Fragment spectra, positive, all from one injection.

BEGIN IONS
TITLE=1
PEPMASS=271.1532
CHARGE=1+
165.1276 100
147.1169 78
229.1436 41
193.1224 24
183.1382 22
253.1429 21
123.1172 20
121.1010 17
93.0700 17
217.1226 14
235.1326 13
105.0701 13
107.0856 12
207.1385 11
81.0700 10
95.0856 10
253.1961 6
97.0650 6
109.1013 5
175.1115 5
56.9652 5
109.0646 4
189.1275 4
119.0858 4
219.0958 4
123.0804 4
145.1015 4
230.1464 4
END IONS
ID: The ion is C14H23O5+. It comes off at 3.7 min.
Annotated peaks: 253.1429 = C14H21O4+ loss of H2O | 235.1326 = C14H19O3+ loss of 2 H2O | 229.1436 = C12H21O4+ loss of C2H2O | 217.1226 = C14H17O2+ loss of 3 H2O | 207.1385 = C13H19O2+ loss of CH2O2 + H2O | 193.1224 = C12H17O2+ loss of C2H6O3 | 189.1275 = C13H17O+ loss of CH6O4 | 183.1382 = C11H19O2+ loss of C3H4O3 | 175.1115 = C12H15O+ loss of C2H8O4 | 165.1276 = C11H17O+ loss of C3H6O4 | 147.1169 = C11H15+ loss of C3H8O5 | 123.1172 = C9H15+ loss of C5H8O5 | 121.1010 = C9H13+ loss of C5H10O5 | 119.0858 = C9H11+ loss of C5H12O5 | 109.1013 = C8H13+ loss of C6H10O5 | 109.0646 = C7H9O+ loss of C7H14O4 | 107.0856 = C8H11+ loss of C6H12O5 | 105.0701 = C8H9+ loss of C6H14O5 | 97.0650 = C6H9O+ loss of C8H14O4 | 95.0856 = C7H11+ loss of C7H12O5 | 93.0700 = C7H9+ loss of C7H14O5 | 81.0700 = C6H9+ loss of C8H14O5

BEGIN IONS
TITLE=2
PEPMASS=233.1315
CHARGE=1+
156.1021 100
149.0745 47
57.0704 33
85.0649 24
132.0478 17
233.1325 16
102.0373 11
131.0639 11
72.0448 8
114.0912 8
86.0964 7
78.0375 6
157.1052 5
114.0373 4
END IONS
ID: C10H21N2O2S+; most likely C10H20N2O2S as [M+H]+. No structure assigned. Class: Carboxylic acids and derivatives. It comes off at 3.8 min.
Chance of each structure for C10H20N2O2S [M+H]+: 15% CCC(C)C(=O)NCCC(=O)NCCS (in silico) | 85% other
Annotated peaks: 233.1325 = C10H21N2O2S+ (precursor) | 156.1021 = C8H14NO2+ loss of C2H7NS | 149.0745 = C5H13N2OS+ loss of C5H8O | 132.0478 = C5H10NOS+ loss of C5H11NO | 131.0639 = C5H11N2S+ loss of C5H10O2 | 114.0912 = C6H12NO+ loss of C4H9NOS | 114.0373 = C5H8NS+ loss of C5H13NO2 | 102.0373 = C4H8NS+ loss of C6H13NO2 | 86.0964 = C5H12N+ loss of C5H9NO2S | 85.0649 = C5H9O+ loss of C5H12N2OS | 78.0375 = C2H8NS+ loss of C8H13NO2 | 72.0448 = C3H6NO+ loss of C7H15NOS | 57.0704 = C4H9+ loss of C6H12N2O2S

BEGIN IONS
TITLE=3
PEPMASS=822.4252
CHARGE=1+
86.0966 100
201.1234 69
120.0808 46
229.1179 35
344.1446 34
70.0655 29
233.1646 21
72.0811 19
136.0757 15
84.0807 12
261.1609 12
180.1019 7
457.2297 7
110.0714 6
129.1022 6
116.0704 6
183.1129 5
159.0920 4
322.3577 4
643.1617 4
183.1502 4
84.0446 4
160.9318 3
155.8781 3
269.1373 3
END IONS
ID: C38H60N7O13+; most likely C38H59N7O13 as [M+H]+. No structure assigned. Class: Polypeptides. It comes off at 3.8 min.
Annotated peaks: 261.1609 = C15H21N2O2+ | 233.1646 = C14H21N2O+ | 229.1179 = C10H17N2O4+ | 201.1234 = C9H17N2O3+ | 183.1129 = C9H15N2O2+ | 180.1019 = C10H14NO2+ | 159.0920 = C10H11N2+ | 136.0757 = C8H10NO+ | 129.1022 = C6H13N2O+ | 120.0808 = C8H10N+ | 116.0704 = C5H10NO2+ | 110.0714 = C5H8N3+ | 86.0966 = C5H12N+ | 84.0807 = C5H10N+ | 72.0811 = C4H10N+ | 70.0655 = C4H8N+

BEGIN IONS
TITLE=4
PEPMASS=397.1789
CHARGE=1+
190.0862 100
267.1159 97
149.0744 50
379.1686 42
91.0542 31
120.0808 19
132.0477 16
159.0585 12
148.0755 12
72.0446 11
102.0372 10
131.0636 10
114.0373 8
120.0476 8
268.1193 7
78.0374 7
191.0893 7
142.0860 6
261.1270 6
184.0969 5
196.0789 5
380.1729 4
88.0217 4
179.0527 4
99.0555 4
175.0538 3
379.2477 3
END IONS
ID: C19H29N2O5S+; most likely C19H28N2O5S as [M+H]+. No structure assigned. It comes off at 3.9 min.
Chance of each structure for C19H28N2O5S [M+H]+: 24% CC(C)(CO)C(O)C(=O)NCCC(=O)NCCSC(=O)Cc1ccccc1 (in silico) | 76% other
Annotated peaks: 379.1686 = C19H27N2O4S+ loss of H2O | 267.1159 = C13H19N2O2S+ loss of C6H10O3 | 261.1270 = C11H21N2O3S+ loss of C8H8O2 | 196.0789 = C10H14NOS+ | 190.0862 = C11H12NO2+ | 184.0969 = C9H14NO3+ | 159.0585 = C6H11N2OS+ | 149.0744 = C5H13N2OS+ | 148.0755 = C9H10NO+ | 142.0860 = C7H12NO2+ | 132.0477 = C5H10NOS+ | 131.0636 = C5H11N2S+ | 120.0808 = C8H10N+ | 120.0476 = C4H10NOS+ | 114.0373 = C5H8NS+ | 102.0372 = C4H8NS+ | 91.0542 = C7H7+ | 78.0374 = C2H8NS+ | 72.0446 = C3H6NO+

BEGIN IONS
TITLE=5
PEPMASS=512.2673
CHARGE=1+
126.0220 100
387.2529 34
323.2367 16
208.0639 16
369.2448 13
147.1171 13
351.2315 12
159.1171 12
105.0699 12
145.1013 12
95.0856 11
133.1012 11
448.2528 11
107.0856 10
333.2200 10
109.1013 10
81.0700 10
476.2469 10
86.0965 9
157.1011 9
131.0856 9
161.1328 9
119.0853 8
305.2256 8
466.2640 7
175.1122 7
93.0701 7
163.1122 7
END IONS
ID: The ion is C26H42NO7S+. Class: Steroids and steroid derivatives. It comes off at 3.9 min.
Annotated peaks: 476.2469 = C26H38NO5S+ loss of 2 H2O | 466.2640 = C25H40NO5S+ loss of CH2O2 | 448.2528 = C25H38NO4S+ loss of CH2O2 + H2O | 387.2529 = C24H35O4+ loss of C2H7NO3S | 369.2448 = C21H37O3S+ loss of C5H5NO4 | 351.2315 = C24H31O2+ loss of C2H11NO5S | 333.2200 = C24H29O+ loss of C2H13NO6S | 323.2367 = C23H31O+ loss of C3H11NO6S | 305.2256 = C23H29+ | 208.0639 = C7H14NO4S+ | 175.1122 = C12H15O+ | 163.1122 = C11H15O+ | 161.1328 = C12H17+ | 159.1171 = C12H15+ | 157.1011 = C12H13+ | 147.1171 = C11H15+ | 145.1013 = C11H13+ | 133.1012 = C10H13+ | 131.0856 = C10H11+ | 126.0220 = C2H8NO3S+ | 119.0853 = C9H11+ | 109.1013 = C8H13+ | 107.0856 = C8H11+ | 105.0699 = C8H9+ | 95.0856 = C7H11+ | 93.0701 = C7H9+ | 86.0965 = C5H12N+ | 81.0700 = C6H9+

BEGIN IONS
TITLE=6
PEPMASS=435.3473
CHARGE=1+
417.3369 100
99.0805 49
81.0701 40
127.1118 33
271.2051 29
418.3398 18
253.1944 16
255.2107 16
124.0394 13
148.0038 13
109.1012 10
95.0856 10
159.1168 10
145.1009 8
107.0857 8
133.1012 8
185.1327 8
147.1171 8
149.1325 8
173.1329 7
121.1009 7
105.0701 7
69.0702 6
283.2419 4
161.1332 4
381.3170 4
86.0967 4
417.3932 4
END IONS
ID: The ion is C27H47O4+. Class: Steroids and steroid derivatives. It comes off at 3.9 min.
Annotated peaks: 417.3369 = C27H45O3+ loss of H2O | 381.3170 = C27H41O+ loss of 3 H2O | 185.1327 = C14H17+ | 173.1329 = C13H17+ | 161.1332 = C12H17+ | 159.1168 = C12H15+ | 149.1325 = C11H17+ | 147.1171 = C11H15+ | 145.1009 = C11H13+ | 133.1012 = C10H13+ | 127.1118 = C8H15O+ | 121.1009 = C9H13+ | 109.1012 = C8H13+ | 107.0857 = C8H11+ | 105.0701 = C8H9+ | 99.0805 = C6H11O+ | 95.0856 = C7H11+ | 81.0701 = C6H9+ | 69.0702 = C5H9+

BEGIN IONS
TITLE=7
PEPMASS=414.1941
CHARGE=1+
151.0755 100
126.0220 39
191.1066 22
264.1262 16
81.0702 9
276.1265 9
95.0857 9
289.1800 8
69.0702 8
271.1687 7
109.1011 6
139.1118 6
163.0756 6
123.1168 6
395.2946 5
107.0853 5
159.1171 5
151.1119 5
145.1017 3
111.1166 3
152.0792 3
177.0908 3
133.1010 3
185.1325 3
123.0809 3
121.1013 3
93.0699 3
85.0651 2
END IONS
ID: C20H32NO6S+; most likely C20H31NO6S as [M+H]+. No structure assigned. Class: Benzopyrans. It comes off at 3.9 min.
Chance of each structure for C20H31NO6S [M+H]+: 19% Cc1c(O)cc2c(c1C)OC(C)(CCCC(C)C(=O)NCCS(=O)(=O)O)CC2 (in silico) | 81% other
Annotated peaks: 289.1800 = C18H25O3+ loss of C2H7NO3S | 276.1265 = C12H22NO4S+ loss of C8H10O2 | 271.1687 = C18H23O2+ loss of C2H9NO4S | 264.1262 = C11H22NO4S+ loss of C9H10O2 | 191.1066 = C12H15O2+ | 163.0756 = C10H11O2+ | 159.1171 = C12H15+ | 151.1119 = C10H15O+ | 151.0755 = C9H11O2+ | 139.1118 = C9H15O+ | 126.0220 = C2H8NO3S+ | 123.1168 = C9H15+ | 109.1011 = C8H13+ | 107.0853 = C8H11+ | 95.0857 = C7H11+ | 81.0702 = C6H9+ | 69.0702 = C5H9+

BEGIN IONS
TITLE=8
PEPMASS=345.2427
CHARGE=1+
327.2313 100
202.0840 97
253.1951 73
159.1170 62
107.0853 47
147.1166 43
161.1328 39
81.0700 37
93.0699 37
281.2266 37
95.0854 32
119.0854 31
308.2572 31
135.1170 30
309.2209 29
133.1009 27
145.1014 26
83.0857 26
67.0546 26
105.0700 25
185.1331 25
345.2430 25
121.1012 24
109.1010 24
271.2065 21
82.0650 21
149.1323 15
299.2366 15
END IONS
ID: The ion is C22H33O3+. It comes off at 4.0 min.
Chance of each structure: 17% Dinorhyocholic acid, CC(C(=O)O)C1CCC2C3C(O)C(O)C4CC(O)CCC4(C)C3CCC12C as [M+H-2H2O]+ | 9% CC1C(=O)OC2CC3C4CCC5CC6OC6CC5(C)C4CCC3(C)C21 as [M+H]+ | 7% CC1C(=O)OC2CC3C4CCC5CC(O)C(O)CC5(C)C4CCC3(C)C21 as [M+H-H2O]+ | 4% CC(C(=O)O)C1CCC2C3CC(=O)C45CC4CCC5(C)C3CCC12C as [M+H]+ | 4% CC1C(=O)OC2CC3C4CCC5CC(=O)CCC5(C)C4CCC3(C)C21 as [M+H]+ | 59% other
Annotated peaks: 345.2430 = C22H33O3+ (precursor) | 327.2313 = C22H31O2+ loss of H2O | 309.2209 = C22H29O+ loss of 2 H2O | 299.2366 = C21H31O+ loss of CH2O2 | 281.2266 = C21H29+ loss of CH2O2 + H2O | 271.2065 = C19H27O+ loss of C3H6O2 | 253.1951 = C19H25+ loss of C3H8O3 | 185.1331 = C14H17+ loss of C8H16O3 | 161.1328 = C12H17+ loss of C10H16O3 | 159.1170 = C12H15+ loss of C10H18O3 | 149.1323 = C11H17+ loss of C11H16O3 | 147.1166 = C11H15+ loss of C11H18O3 | 145.1014 = C11H13+ | 135.1170 = C10H15+ | 133.1009 = C10H13+ | 121.1012 = C9H13+ | 119.0854 = C9H11+ | 109.1010 = C8H13+ | 107.0853 = C8H11+ | 105.0700 = C8H9+ | 95.0854 = C7H11+ | 93.0699 = C7H9+ | 83.0857 = C6H11+ | 81.0700 = C6H9+ | 67.0546 = C5H7+

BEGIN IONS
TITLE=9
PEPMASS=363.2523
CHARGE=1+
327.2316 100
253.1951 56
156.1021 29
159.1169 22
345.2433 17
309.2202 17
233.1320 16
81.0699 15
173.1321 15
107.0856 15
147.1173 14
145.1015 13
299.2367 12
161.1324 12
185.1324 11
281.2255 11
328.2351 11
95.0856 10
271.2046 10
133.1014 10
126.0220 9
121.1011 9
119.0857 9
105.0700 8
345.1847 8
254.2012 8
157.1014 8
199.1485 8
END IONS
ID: The ion is C22H35O4+. Class: Steroids and steroid derivatives. It comes off at 4.0 min.
Chance of each structure for C22H34O4 [M+H]+: 11% CC1C(=O)OC2CC3C4CCC5CC(O)C(O)CC5(C)C4CCC3(C)C21 | 6% CC(C(=O)O)C1CCC2C3CCC4CC(O)CCC4(C)C3C(=O)CC12C | 83% other
Annotated peaks: 345.2433 = C22H33O3+ loss of H2O | 327.2316 = C22H31O2+ loss of 2 H2O | 309.2202 = C22H29O+ loss of 3 H2O | 299.2367 = C21H31O+ loss of CH2O2 + H2O | 281.2255 = C21H29+ loss of CH6O4 | 271.2046 = C19H27O+ loss of C3H8O3 | 253.1951 = C19H25+ loss of C3H10O4 | 199.1485 = C15H19+ loss of C7H16O4 | 185.1324 = C14H17+ loss of C8H18O4 | 173.1321 = C13H17+ loss of C9H18O4 | 161.1324 = C12H17+ | 159.1169 = C12H15+ | 157.1014 = C12H13+ | 147.1173 = C11H15+ | 145.1015 = C11H13+ | 133.1014 = C10H13+ | 121.1011 = C9H13+ | 119.0857 = C9H11+ | 107.0856 = C8H11+ | 105.0700 = C8H9+ | 95.0856 = C7H11+ | 81.0699 = C6H9+

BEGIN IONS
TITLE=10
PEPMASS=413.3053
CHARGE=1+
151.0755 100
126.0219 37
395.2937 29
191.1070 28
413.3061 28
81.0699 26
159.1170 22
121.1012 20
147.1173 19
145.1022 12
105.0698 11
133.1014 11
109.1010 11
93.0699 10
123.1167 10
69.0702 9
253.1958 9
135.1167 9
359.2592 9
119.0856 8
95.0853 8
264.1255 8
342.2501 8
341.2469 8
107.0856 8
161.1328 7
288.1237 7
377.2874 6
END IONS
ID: The ion is C27H41O3+. It comes off at 4.0 min.
Chance of each structure for C27H40O3 [M+H]+: 28% Calcipotriol, C=C1C(=CC=C2CCCC3(C)C2CCC3C(C)C=CC(O)C2CC2)CC(O)CC1O | 3% CC(O)(CCc1ccco1)C1CCC2C3CC=C4CC(O)CCC4(C)C3CCC21C | 69% other
Annotated peaks: 413.3061 = C27H41O3+ (precursor) | 395.2937 = C27H39O2+ loss of H2O | 359.2592 = C23H35O3+ loss of C4H6 | 341.2469 = C23H33O2+ loss of C4H8O | 253.1958 = C19H25+ loss of C8H16O3 | 191.1070 = C12H15O2+ | 161.1328 = C12H17+ | 159.1170 = C12H15+ | 151.0755 = C9H11O2+ | 147.1173 = C11H15+ | 145.1022 = C11H13+ | 135.1167 = C10H15+ | 133.1014 = C10H13+ | 123.1167 = C9H15+ | 121.1012 = C9H13+ | 119.0856 = C9H11+ | 109.1010 = C8H13+ | 107.0856 = C8H11+ | 105.0698 = C8H9+ | 95.0853 = C7H11+ | 93.0699 = C7H9+ | 81.0699 = C6H9+ | 69.0702 = C5H9+

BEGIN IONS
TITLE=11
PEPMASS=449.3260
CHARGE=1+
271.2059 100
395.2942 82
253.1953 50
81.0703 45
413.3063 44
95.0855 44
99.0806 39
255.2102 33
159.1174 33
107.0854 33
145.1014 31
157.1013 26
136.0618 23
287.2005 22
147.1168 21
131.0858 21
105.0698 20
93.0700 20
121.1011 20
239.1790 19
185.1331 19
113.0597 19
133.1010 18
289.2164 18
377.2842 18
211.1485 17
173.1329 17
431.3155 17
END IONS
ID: C27H45O5+; most likely C27H44O5 as [M+H]+. No structure assigned. Class: Steroids and steroid derivatives. It comes off at 4.0 min.
Annotated peaks: 431.3155 = C27H43O4+ loss of H2O | 413.3063 = C27H41O3+ loss of 2 H2O | 395.2942 = C27H39O2+ loss of 3 H2O | 377.2842 = C27H37O+ loss of H8O4 | 289.2164 = C19H29O2+ loss of C8H16O3 | 287.2005 = C19H27O2+ loss of C8H18O3 | 271.2059 = C19H27O+ loss of C8H18O4 | 255.2102 = C19H27+ loss of C8H18O5 | 239.1790 = C18H23+ | 211.1485 = C16H19+ | 185.1331 = C14H17+ | 173.1329 = C13H17+ | 159.1174 = C12H15+ | 157.1013 = C12H13+ | 147.1168 = C11H15+ | 145.1014 = C11H13+ | 133.1010 = C10H13+ | 131.0858 = C10H11+ | 121.1011 = C9H13+ | 113.0597 = C6H9O2+ | 107.0854 = C8H11+ | 105.0698 = C8H9+ | 99.0806 = C6H11O+ | 95.0855 = C7H11+ | 93.0700 = C7H9+ | 81.0703 = C6H9+

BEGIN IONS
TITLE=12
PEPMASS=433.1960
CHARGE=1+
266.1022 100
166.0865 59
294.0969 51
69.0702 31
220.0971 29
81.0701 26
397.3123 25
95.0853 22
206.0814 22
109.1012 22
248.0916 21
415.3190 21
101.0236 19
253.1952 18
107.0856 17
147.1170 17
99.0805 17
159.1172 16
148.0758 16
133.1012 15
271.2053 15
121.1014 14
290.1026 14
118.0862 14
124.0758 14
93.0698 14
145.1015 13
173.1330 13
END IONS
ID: The ion is C22H29N2O7+. It comes off at 4.0 min.
Annotated peaks: 294.0969 = C14H16NO6+ loss of C8H13NO | 290.1026 = C15H16NO5+ loss of C7H13NO2 | 271.2053 = C19H27O+ loss of C3H2N2O6 | 266.1022 = C13H16NO5+ loss of C9H13NO2 | 253.1952 = C19H25+ loss of C3H4N2O7 | 248.0916 = C13H14NO4+ loss of C9H15NO3 | 220.0971 = C12H14NO3+ | 206.0814 = C11H12NO3+ | 173.1330 = C13H17+ | 166.0865 = C9H12NO2+ | 159.1172 = C12H15+ | 148.0758 = C9H10NO+ | 147.1170 = C11H15+ | 145.1015 = C11H13+ | 133.1012 = C10H13+ | 124.0758 = C7H10NO+ | 121.1014 = C9H13+ | 118.0862 = C5H12NO2+ | 109.1012 = C8H13+ | 107.0856 = C8H11+ | 101.0236 = C4H5O3+ | 99.0805 = C6H11O+ | 95.0853 = C7H11+ | 93.0698 = C7H9+ | 81.0701 = C6H9+ | 69.0702 = C5H9+

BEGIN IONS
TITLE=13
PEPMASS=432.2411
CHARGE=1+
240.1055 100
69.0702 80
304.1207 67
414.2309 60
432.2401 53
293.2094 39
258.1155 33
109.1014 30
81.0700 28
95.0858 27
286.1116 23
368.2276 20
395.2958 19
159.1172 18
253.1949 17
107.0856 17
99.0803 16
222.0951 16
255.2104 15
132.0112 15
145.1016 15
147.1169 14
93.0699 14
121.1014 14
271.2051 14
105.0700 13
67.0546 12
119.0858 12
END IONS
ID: Best ion formula, uncertain: C21H38NO6S+. It comes off at 4.1 min.
Annotated peaks: 432.2401 = C21H38NO6S+ (precursor) | 414.2309 = C21H36NO5S+ loss of H2O | 304.1207 = C13H22NO5S+ loss of C8H16O | 286.1116 = C13H20NO4S+ loss of C8H18O2 | 271.2051 = C19H27O+ loss of C2H11NO5S | 258.1155 = C12H20NO3S+ loss of C9H18O3 | 255.2104 = C19H27+ loss of C2H11NO6S | 253.1949 = C19H25+ loss of C2H13NO6S | 240.1055 = C12H18NO2S+ loss of C9H20O4 | 222.0951 = C12H16NOS+ | 159.1172 = C12H15+ | 147.1169 = C11H15+ | 145.1016 = C11H13+ | 132.0112 = C4H6NO2S+ | 121.1014 = C9H13+ | 119.0858 = C9H11+ | 109.1014 = C8H13+ | 107.0856 = C8H11+ | 105.0700 = C8H9+ | 99.0803 = C6H11O+ | 95.0858 = C7H11+ | 93.0699 = C7H9+ | 81.0700 = C6H9+ | 69.0702 = C5H9+ | 67.0546 = C5H7+

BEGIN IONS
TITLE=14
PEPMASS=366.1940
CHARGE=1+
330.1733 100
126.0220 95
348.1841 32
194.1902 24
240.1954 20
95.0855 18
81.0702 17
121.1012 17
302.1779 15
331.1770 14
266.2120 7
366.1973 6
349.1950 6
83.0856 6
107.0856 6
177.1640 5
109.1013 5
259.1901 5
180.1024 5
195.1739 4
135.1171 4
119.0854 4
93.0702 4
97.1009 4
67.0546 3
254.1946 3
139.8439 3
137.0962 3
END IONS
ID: C16H32NO6S+; most likely C16H31NO6S as [M+H]+. No structure assigned. Class: Fatty Acyls. It comes off at 4.1 min.
Chance of each structure for C16H31NO6S [M+H]+: 18% O=C(O)CCCCCCCCCCCCC(=O)NCCS(=O)(=O)O (in silico) | 82% other
Annotated peaks: 366.1973 = C16H32NO6S+ (precursor) | 348.1841 = C16H30NO5S+ loss of H2O | 330.1733 = C16H28NO4S+ loss of 2 H2O | 302.1779 = C15H28NO3S+ loss of CH2O2 + H2O | 266.2120 = C16H28NO2+ loss of H4O4S | 259.1901 = C14H27O4+ loss of C2H5NO2S | 240.1954 = C14H26NO2+ loss of C2H6O4S | 195.1739 = C13H23O+ loss of C3H9NO5S | 194.1902 = C13H24N+ loss of C3H8O6S | 180.1024 = C10H14NO2+ loss of C6H18O4S | 177.1640 = C13H21+ loss of C3H11NO6S | 135.1171 = C10H15+ | 126.0220 = C2H8NO3S+ | 121.1012 = C9H13+ | 119.0854 = C9H11+ | 109.1013 = C8H13+ | 107.0856 = C8H11+ | 95.0855 = C7H11+ | 83.0856 = C6H11+ | 81.0702 = C6H9+

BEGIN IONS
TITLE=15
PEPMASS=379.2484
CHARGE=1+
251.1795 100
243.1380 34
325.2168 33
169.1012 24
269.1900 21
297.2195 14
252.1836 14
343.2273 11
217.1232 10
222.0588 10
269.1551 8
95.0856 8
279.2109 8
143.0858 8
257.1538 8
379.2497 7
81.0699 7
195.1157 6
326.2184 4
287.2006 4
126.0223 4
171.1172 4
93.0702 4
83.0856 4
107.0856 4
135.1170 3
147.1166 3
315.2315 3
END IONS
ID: The ion is C22H35O5+. Class: Steroids and steroid derivatives. It comes off at 4.1 min.
Annotated peaks: 379.2497 = C22H35O5+ (precursor) | 343.2273 = C22H31O3+ loss of 2 H2O | 325.2168 = C22H29O2+ loss of 3 H2O | 287.2006 = C19H27O2+ loss of C3H8O3 | 279.2109 = C21H27+ loss of CH8O5 | 269.1900 = C19H25O+ loss of C3H10O4 | 251.1795 = C19H23+ loss of C3H12O5 | 217.1232 = C14H17O2+ loss of C8H18O3 | 169.1012 = C13H13+ | 143.0858 = C11H11+ | 95.0856 = C7H11+ | 81.0699 = C6H9+

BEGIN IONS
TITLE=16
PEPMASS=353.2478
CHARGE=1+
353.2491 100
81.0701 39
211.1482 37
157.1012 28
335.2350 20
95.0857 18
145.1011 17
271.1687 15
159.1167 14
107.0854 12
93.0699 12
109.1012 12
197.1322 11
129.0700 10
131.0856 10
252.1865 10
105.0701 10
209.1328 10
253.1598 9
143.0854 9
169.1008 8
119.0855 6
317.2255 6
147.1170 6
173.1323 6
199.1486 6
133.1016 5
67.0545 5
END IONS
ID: The ion is C24H33O2+. Class: Steroids and steroid derivatives. Possibly formed in the source. It comes off at 4.1 min.
Annotated peaks: 353.2491 = C24H33O2+ (precursor) | 317.2255 = C24H29+ loss of 2 H2O | 271.1687 = C18H23O2+ loss of C6H10 | 253.1598 = C18H21O+ loss of C6H12O | 252.1865 = C19H24+• | 211.1482 = C16H19+ loss of C8H14O2 | 209.1328 = C16H17+ loss of C8H16O2 | 199.1486 = C15H19+ loss of C9H14O2 | 197.1322 = C15H17+ loss of C9H16O2 | 173.1323 = C13H17+ loss of C11H16O2 | 169.1008 = C13H13+ loss of C11H20O2 | 159.1167 = C12H15+ loss of C12H18O2 | 157.1012 = C12H13+ loss of C12H20O2 | 147.1170 = C11H15+ | 145.1011 = C11H13+ | 143.0854 = C11H11+ | 133.1016 = C10H13+ | 131.0856 = C10H11+ | 129.0700 = C10H9+ | 119.0855 = C9H11+ | 109.1012 = C8H13+ | 107.0854 = C8H11+ | 105.0701 = C8H9+ | 95.0857 = C7H11+ | 93.0699 = C7H9+ | 81.0701 = C6H9+ | 67.0545 = C5H7+

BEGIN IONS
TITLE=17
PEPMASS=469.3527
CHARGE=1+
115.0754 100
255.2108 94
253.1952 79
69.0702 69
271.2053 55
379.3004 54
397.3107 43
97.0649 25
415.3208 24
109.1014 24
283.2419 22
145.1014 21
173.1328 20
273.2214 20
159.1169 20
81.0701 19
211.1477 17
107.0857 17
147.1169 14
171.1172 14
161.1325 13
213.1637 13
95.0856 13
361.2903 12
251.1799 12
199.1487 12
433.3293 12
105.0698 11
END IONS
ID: C27H49O6+; most likely C27H48O6 as [M+H]+. No structure assigned. Class: Steroids and steroid derivatives. It comes off at 4.1 min.
Annotated peaks: 415.3208 = C27H43O3+ loss of 3 H2O | 397.3107 = C27H41O2+ loss of H8O4 | 379.3004 = C27H39O+ loss of H10O5 | 255.2108 = C19H27+ | 253.1952 = C19H25+ | 251.1799 = C19H23+ | 213.1637 = C16H21+ | 211.1477 = C16H19+ | 199.1487 = C15H19+ | 173.1328 = C13H17+ | 171.1172 = C13H15+ | 161.1325 = C12H17+ | 159.1169 = C12H15+ | 147.1169 = C11H15+ | 145.1014 = C11H13+ | 115.0754 = C6H11O2+ | 109.1014 = C8H13+ | 107.0857 = C8H11+ | 105.0698 = C8H9+ | 97.0649 = C6H9O+ | 95.0856 = C7H11+ | 81.0701 = C6H9+ | 69.0702 = C5H9+

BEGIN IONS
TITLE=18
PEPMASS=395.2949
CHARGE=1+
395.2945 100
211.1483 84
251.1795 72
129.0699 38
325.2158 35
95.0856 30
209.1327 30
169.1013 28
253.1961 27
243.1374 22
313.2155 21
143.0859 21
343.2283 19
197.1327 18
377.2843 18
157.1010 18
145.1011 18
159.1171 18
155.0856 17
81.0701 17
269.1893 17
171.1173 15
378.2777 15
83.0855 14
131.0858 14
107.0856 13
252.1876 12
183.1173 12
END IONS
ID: The ion is C27H39O2+. It comes off at 4.2 min.
Chance of each structure: 7% Calcipotriol, C=C1C(=CC=C2CCCC3(C)C2CCC3C(C)C=CC(O)C2CC2)CC(O)CC1O as [M+H-H2O]+ | 6% CC1CCC2(OC1)OC1CC3C4CC=C5CC(O)CCC5(C)C4CC(O)C3(C)C1C2C as [M+H-2H2O]+ | 4% C=C1C(=CC=C2CCCC3(C)C2CCC3C(C)C=CCC(C)(O)CO)CC(O)CC1O as [M+H-2H2O]+ | 83% other
Annotated peaks: 395.2945 = C27H39O2+ (precursor) | 377.2843 = C27H37O+ loss of H2O | 325.2158 = C22H29O2+ loss of C5H10 | 313.2155 = C21H29O2+ loss of C6H10 | 269.1893 = C19H25O+ loss of C8H14O | 253.1961 = C19H25+ loss of C8H14O2 | 252.1876 = C19H24+• | 251.1795 = C19H23+ loss of C8H16O2 | 243.1374 = C16H19O2+ loss of C11H20 | 211.1483 = C16H19+ loss of C11H20O2 | 209.1327 = C16H17+ loss of C11H22O2 | 197.1327 = C15H17+ loss of C12H22O2 | 183.1173 = C14H15+ | 171.1173 = C13H15+ | 169.1013 = C13H13+ | 159.1171 = C12H15+ | 157.1010 = C12H13+ | 155.0856 = C12H11+ | 145.1011 = C11H13+ | 143.0859 = C11H11+ | 131.0858 = C10H11+ | 129.0699 = C10H9+ | 107.0856 = C8H11+ | 95.0856 = C7H11+ | 83.0855 = C6H11+ | 81.0701 = C6H9+

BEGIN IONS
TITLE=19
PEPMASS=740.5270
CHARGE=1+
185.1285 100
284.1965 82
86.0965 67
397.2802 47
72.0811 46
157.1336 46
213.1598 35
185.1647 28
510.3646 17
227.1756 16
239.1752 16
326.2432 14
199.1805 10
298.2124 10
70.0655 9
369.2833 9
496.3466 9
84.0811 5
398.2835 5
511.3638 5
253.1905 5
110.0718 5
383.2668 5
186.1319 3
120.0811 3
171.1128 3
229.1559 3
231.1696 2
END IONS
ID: C37H70N7O8+; most likely C37H69N7O8 as [M+H]+. No structure assigned. Class: Carboxylic acids and derivatives. It comes off at 4.2 min.
Annotated peaks: 511.3638 = C29H51O7+ | 510.3646 = C26H48N5O5+ | 496.3466 = C20H46N7O7+ | 369.2833 = C14H37N6O5+ | 326.2432 = C17H32N3O3+ | 298.2124 = C15H28N3O3+ | 284.1965 = C14H26N3O3+ | 253.1905 = C14H25N2O2+ | 239.1752 = C13H23N2O2+ | 227.1756 = C12H23N2O2+ | 213.1598 = C11H21N2O2+ | 199.1805 = C11H23N2O+ | 185.1647 = C10H21N2O+ | 185.1285 = C9H17N2O2+ | 157.1336 = C8H17N2O+ | 110.0718 = C5H8N3+ | 86.0965 = C5H12N+ | 84.0811 = C5H10N+ | 72.0811 = C4H10N+ | 70.0655 = C4H8N+

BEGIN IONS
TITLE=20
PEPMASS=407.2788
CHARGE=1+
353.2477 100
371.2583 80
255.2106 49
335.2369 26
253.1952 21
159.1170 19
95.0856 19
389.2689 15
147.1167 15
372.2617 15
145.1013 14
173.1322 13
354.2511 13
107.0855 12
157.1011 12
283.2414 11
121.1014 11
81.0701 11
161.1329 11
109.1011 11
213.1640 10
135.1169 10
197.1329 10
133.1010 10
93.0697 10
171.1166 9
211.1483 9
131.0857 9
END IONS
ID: C24H39O5+; most likely C24H38O5 as [M+H]+. No structure assigned. Class: Steroids and steroid derivatives. It comes off at 4.2 min.
Annotated peaks: 389.2689 = C24H37O4+ loss of H2O | 371.2583 = C24H35O3+ loss of 2 H2O | 353.2477 = C24H33O2+ loss of 3 H2O | 335.2369 = C24H31O+ loss of H8O4 | 283.2414 = C21H31+ loss of C3H8O5 | 255.2106 = C19H27+ loss of C5H12O5 | 213.1640 = C16H21+ loss of C8H18O5 | 211.1483 = C16H19+ loss of C8H20O5 | 197.1329 = C15H17+ | 173.1322 = C13H17+ | 171.1166 = C13H15+ | 161.1329 = C12H17+ | 159.1170 = C12H15+ | 157.1011 = C12H13+ | 147.1167 = C11H15+ | 145.1013 = C11H13+ | 135.1169 = C10H15+ | 133.1010 = C10H13+ | 131.0857 = C10H11+ | 121.1014 = C9H13+ | 109.1011 = C8H13+ | 107.0855 = C8H11+ | 95.0856 = C7H11+ | 93.0697 = C7H9+ | 81.0701 = C6H9+

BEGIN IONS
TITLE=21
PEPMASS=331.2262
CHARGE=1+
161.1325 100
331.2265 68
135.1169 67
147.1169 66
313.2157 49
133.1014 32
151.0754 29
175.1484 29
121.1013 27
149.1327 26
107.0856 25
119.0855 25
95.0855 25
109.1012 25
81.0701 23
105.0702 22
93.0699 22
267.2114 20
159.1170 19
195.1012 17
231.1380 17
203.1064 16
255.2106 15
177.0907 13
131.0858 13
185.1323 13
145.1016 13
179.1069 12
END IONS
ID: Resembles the [M+H-H2O]+ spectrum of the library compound (CC(CC(=O)O)C1CCC2C3CC(O)C4CC(O)CCC4(C)C3CCC12C, m/z 361.2737); the precursor differs by -C2H6. That gives C21H31O3+. The formula is firmer than the structure. It comes off at 4.2 min.
Annotated peaks: 331.2265 = C21H31O3+ (precursor) | 313.2157 = C21H29O2+ loss of H2O | 231.1380 = C15H19O2+ loss of C6H12O | 203.1064 = C13H15O2+ loss of C8H16O | 185.1323 = C14H17+ loss of C7H14O3 | 179.1069 = C11H15O2+ loss of C10H16O | 177.0907 = C11H13O2+ loss of C10H18O | 175.1484 = C13H19+ loss of C8H12O3 | 161.1325 = C12H17+ loss of C9H14O3 | 159.1170 = C12H15+ loss of C9H16O3 | 151.0754 = C9H11O2+ loss of C12H20O | 149.1327 = C11H17+ loss of C10H14O3 | 147.1169 = C11H15+ loss of C10H16O3 | 145.1016 = C11H13+ loss of C10H18O3 | 135.1169 = C10H15+ loss of C11H16O3 | 133.1014 = C10H13+ loss of C11H18O3 | 131.0858 = C10H11+ | 121.1013 = C9H13+ | 119.0855 = C9H11+ | 109.1012 = C8H13+ | 107.0856 = C8H11+ | 105.0702 = C8H9+ | 95.0855 = C7H11+

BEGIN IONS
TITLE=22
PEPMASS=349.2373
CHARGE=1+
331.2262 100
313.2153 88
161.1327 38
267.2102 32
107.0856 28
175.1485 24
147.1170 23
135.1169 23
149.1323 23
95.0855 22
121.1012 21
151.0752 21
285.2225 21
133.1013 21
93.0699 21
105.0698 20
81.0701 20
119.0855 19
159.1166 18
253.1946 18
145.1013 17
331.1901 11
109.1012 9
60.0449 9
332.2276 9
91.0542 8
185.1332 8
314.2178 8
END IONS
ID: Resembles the [M+H-H2O]+ spectrum of cholic acid (CC(CCC(=O)O)C1CCC2C3C(O)CC4CC(O)CCC4(C)C3CC(O)C12C, m/z 391.2843); the precursor differs by -C3H6. Ion formula C21H33O4+. The formula is firmer than the structure. It comes off at 4.2 min.
Annotated peaks: 331.2262 = C21H31O3+ loss of H2O | 313.2153 = C21H29O2+ loss of 2 H2O | 267.2102 = C20H27+ loss of CH6O4 | 185.1332 = C14H17+ loss of C7H16O4 | 175.1485 = C13H19+ loss of C8H14O4 | 161.1327 = C12H17+ loss of C9H16O4 | 159.1166 = C12H15+ loss of C9H18O4 | 151.0752 = C9H11O2+ loss of C12H22O2 | 149.1323 = C11H17+ | 147.1170 = C11H15+ | 145.1013 = C11H13+ | 135.1169 = C10H15+ | 133.1013 = C10H13+ | 121.1012 = C9H13+ | 119.0855 = C9H11+ | 109.1012 = C8H13+ | 107.0856 = C8H11+ | 105.0698 = C8H9+ | 95.0855 = C7H11+ | 93.0699 = C7H9+ | 91.0542 = C7H7+ | 81.0701 = C6H9+
